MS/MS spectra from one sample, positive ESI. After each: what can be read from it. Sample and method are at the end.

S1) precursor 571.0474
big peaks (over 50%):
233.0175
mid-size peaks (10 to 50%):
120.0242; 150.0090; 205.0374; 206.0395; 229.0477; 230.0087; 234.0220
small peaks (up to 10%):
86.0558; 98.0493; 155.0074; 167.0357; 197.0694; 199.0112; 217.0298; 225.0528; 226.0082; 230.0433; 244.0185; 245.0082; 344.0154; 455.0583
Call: Unassigned. Observed at 3.0 min.

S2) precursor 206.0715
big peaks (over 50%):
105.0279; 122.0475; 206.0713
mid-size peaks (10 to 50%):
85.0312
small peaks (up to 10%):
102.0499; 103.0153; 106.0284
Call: Unknown. Observed at 4.1 min.

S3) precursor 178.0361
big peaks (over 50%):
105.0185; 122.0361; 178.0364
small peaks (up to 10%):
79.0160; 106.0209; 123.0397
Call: Level 4: C6H3N5O2 | [M+H]+. Observed at 2.9 min.
Assigned peaks: 105.0185 = C4HN4+ loss of C2H3NO2; 122.0361 = C5H4N3O+ loss of CN2O; 178.0364 = C6H4N5O2+ precursor

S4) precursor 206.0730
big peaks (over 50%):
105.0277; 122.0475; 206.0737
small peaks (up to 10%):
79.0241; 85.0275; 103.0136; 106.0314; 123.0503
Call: No confident match or formula. Observed at 4.2 min.

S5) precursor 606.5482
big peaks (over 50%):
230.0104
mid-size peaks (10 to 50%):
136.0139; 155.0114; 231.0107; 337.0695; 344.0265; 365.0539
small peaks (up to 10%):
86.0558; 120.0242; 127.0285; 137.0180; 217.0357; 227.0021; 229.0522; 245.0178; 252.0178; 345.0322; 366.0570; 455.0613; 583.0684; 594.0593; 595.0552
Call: Not annotated. Observed at 3.4 min.

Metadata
Source given for the study: Escherichia coli
Mass spectrometer: maXis 4G
Preparation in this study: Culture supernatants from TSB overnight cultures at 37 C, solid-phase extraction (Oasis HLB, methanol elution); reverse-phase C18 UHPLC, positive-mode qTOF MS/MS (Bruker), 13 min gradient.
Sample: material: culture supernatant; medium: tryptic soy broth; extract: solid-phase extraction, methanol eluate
Data set: AMG Bloom Attack
Keywords: bacteria, cultures, bloom
